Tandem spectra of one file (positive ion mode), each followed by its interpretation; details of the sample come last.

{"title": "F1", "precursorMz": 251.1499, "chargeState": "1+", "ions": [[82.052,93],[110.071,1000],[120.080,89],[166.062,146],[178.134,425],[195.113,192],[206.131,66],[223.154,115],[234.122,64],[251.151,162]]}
Composition C12H19N4O2+; not identified further. Likely class: Carboxylic acids and derivatives. (p = 1.00). Elutes at 0.6 min.
Peak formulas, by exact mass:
- m/z 110.071 C5H8N3+
- m/z 120.080 C8H10N+
- m/z 166.062 C7H8N3O2+ (C5H11N lost)
- m/z 178.134 C10H16N3+ (C2H3NO2 lost)
- m/z 195.113 C10H15N2O2+ (C2H4N2 lost)
- m/z 223.154 C11H19N4O+ (CO lost)
- m/z 234.122 C12H16N3O2+ (NH3 lost)
- m/z 251.151 C12H19N4O2+ (precursor)

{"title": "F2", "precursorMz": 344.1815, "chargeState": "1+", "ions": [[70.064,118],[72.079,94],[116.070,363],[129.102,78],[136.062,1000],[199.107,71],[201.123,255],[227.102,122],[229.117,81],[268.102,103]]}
Composition C15H26N3O6+; not identified further. Another ion of the same compound would help confirm this. (p = 0.93). Elutes at 0.9 min.
Peak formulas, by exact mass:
- m/z 70.064 C4H8N+
- m/z 116.070 C5H10NO2+
- m/z 129.102 C6H13N2O+
- m/z 136.062 C7H8N2O+•
- m/z 199.107 C9H15N2O3+
- m/z 201.123 C9H17N2O3+
- m/z 227.102 C10H15N2O4+
- m/z 229.117 C10H17N2O4+

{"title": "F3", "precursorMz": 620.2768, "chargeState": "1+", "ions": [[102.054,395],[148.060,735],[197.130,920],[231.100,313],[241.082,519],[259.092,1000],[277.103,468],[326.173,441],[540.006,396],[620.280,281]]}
Likely formula C25H41N5O13 ([M+H]+, ion C25H42N5O13+). Likely class: Polypeptides. (p = 0.97). Elutes at 1.9 min.
Peak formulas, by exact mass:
- m/z 102.054 C4H8NO2+
- m/z 148.060 C5H10NO4+
- m/z 231.100 C12H13N3O2+•
- m/z 241.082 C10H13N2O5+
- m/z 259.092 C10H15N2O6+
- m/z 277.103 C10H17N2O7+
- m/z 620.280 C25H42N5O13+ (precursor)

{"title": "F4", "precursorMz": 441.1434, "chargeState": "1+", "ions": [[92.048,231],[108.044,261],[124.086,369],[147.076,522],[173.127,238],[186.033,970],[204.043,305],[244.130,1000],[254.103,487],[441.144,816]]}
Likely formula C18H24N4O7S ([M+H]+, ion C18H25N4O7S+). Likely class: Benzene and substituted derivatives. (p = 0.90). Elutes at 2.1 min.
Chance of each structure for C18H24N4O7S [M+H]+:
- 61% Cc1cc(C)nc(NS(=O)(=O)c2ccc(NC3OC(CO)C(O)C(O)C3O)cc2)n1
- 39% none of these
Peak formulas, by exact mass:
- m/z 92.048 C6H6N+
- m/z 108.044 C6H6NO+
- m/z 124.086 C6H10N3+
- m/z 147.076 C5H11N2O3+
- m/z 204.043 C6H10N3O3S+
- m/z 244.130 C10H18N3O4+
- m/z 254.103 C12H16NO5+
- m/z 441.144 C18H25N4O7S+ (precursor)

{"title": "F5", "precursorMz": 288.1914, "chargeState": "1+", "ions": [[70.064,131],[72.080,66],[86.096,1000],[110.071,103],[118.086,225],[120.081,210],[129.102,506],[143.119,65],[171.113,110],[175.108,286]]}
Likely formula C13H25N3O4 ([M+H]+, ion C13H26N3O4+). Likely class: Polypeptides. (p = 0.95). Elutes at 2.3 min.
Chance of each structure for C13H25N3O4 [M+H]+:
- 27% Leu-Gly-Val, CC(C)CC(N)C(=O)NCC(=O)NC(C(=O)O)C(C)C
- 17% Ile-Gly-Val, CCC(C)C(N)C(=O)NCC(=O)NC(C(=O)O)C(C)C
- 56% none of these
Peak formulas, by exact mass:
- m/z 70.064 C4H8N+
- m/z 72.080 C4H10N+
- m/z 86.096 C5H12N+
- m/z 110.071 C5H8N3+
- m/z 118.086 C5H12NO2+
- m/z 120.081 C8H10N+
- m/z 129.102 C6H13N2O+
- m/z 171.113 C8H15N2O2+
- m/z 175.108 C7H15N2O3+

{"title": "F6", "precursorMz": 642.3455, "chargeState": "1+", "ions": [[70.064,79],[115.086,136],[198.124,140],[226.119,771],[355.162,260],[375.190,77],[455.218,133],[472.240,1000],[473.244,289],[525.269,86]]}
Likely formula C28H47N7O10 ([M+H]+, ion C28H48N7O10+). Likely class: Polypeptides. (p = 0.97). Elutes at 2.7 min.
Chance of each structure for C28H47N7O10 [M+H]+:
- 10% CCC(C)C(NC(=O)CN)C(=O)N1CCCC1C(=O)NC(CCC(N)=O)C(=O)NC(CCC(=O)O)C(=O)NC(C(=O)O)C(C)C (in silico)
- 90% none of these
Peak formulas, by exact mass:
- m/z 115.086 C5H11N2O+
- m/z 198.124 C9H16N3O2+
- m/z 226.119 C10H16N3O3+
- m/z 355.162 C17H25NO7+•
- m/z 375.190 C20H27N2O5+
- m/z 455.218 C25H31N2O6+
- m/z 472.240 C20H34N5O8+

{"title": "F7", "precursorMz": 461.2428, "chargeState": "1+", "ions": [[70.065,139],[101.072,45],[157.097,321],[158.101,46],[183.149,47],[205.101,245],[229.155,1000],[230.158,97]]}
Composition C20H37N4O6S+; not identified further. Likely class: Carboxylic acids and derivatives. (p = 1.00). Elutes at 2.8 min.
Peak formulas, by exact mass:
- m/z 70.065 C4H8N+
- m/z 101.072 C4H9N2O+
- m/z 157.097 C7H13N2O2+
- m/z 183.149 C10H19N2O+
- m/z 229.155 C11H21N2O3+

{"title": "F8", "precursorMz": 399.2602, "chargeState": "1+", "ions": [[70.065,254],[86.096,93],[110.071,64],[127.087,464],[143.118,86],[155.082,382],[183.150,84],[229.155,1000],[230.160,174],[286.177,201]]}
Likely formula C19H34N4O5 ([M+H]+, ion C19H35N4O5+). Likely class: Polypeptides. (p = 0.96). Elutes at 2.9 min.
Chance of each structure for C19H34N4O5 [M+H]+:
- 4% CC(C)CC(N)C(=O)NCC(=O)N1CCCC1C(=O)NC(CC(C)C)C(=O)O (in silico)
- 3% CCC(C)C(NC(=O)C1CCCN1C(=O)CNC(=O)C(N)CC(C)C)C(=O)O (in silico)
- 3% CCC(C)C(N)C(=O)NCC(=O)N1CCCC1C(=O)NC(CC(C)C)C(=O)O (in silico)
- 90% none of these
Peak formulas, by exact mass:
- m/z 70.065 C4H8N+
- m/z 86.096 C5H12N+
- m/z 110.071 C5H8N3+
- m/z 127.087 C6H11N2O+
- m/z 143.118 C7H15N2O+
- m/z 155.082 C7H11N2O2+
- m/z 183.150 C10H19N2O+
- m/z 229.155 C11H21N2O3+

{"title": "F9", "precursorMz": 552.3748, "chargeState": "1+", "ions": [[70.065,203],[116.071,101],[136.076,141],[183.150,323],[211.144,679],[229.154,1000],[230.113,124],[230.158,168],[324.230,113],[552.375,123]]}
Likely formula C28H49N5O6 ([M+H]+, ion C28H50N5O6+). Likely class: Carboxylic acids and derivatives. (p = 0.92). Elutes at 3.7 min.
Chance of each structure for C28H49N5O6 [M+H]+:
- 23% CC(C)CC(N)C(=O)N1CCCC1C(=O)NC(CC(C)C)C(=O)N1CCCC1C(=O)NC(CC(C)C)C(=O)O
- 8% CCC(C)C(N)C(=O)N1CCCC1C(=O)NC(C(=O)N1CCCC1C(=O)NC(C(=O)O)C(C)CC)C(C)CC (in silico)
- 69% none of these
Peak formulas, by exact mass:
- m/z 70.065 C4H8N+
- m/z 116.071 C5H10NO2+
- m/z 136.076 C8H10NO+
- m/z 183.150 C10H19N2O+
- m/z 211.144 C11H19N2O2+
- m/z 229.154 C11H21N2O3+
- m/z 230.113 C9H16N3O4+
- m/z 324.230 C19H32O4+•
- m/z 552.375 C28H50N5O6+ (precursor)

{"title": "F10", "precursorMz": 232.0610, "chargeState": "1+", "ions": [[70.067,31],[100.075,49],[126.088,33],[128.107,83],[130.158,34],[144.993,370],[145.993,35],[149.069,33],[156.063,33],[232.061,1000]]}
Best structure, with high confidence: 3[N-Morpholino]propane sulfonic acid, O=S(=O)(O)CCCN1CCOCC1 (C7H15NO4S, [M+Na]+). (p = 0.91). Elutes at 12.6 min.
Chance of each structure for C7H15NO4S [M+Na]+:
- 91% 3[N-Morpholino]propane sulfonic acid, O=S(=O)(O)CCCN1CCOCC1
- 9% none of these
Peak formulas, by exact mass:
- m/z 100.075 C5H10NO+ methylene-morpholinium
- m/z 126.088 C5H13NNaO+
- m/z 128.107 C7H14NO+ (*CCCN1CCOCC1)
- m/z 144.993 C3H6NaO3S+ (C4H9NO lost)
- m/z 156.063 C5H11NNaO3+ (C2H4OS lost)
- m/z 232.061 C7H15NNaO4S+ (precursor)

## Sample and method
Mass spectrometer: impact
Run type: medium control
Medium: LB
Time: 72 h
Setting: static 24-well plate, 37 C
Data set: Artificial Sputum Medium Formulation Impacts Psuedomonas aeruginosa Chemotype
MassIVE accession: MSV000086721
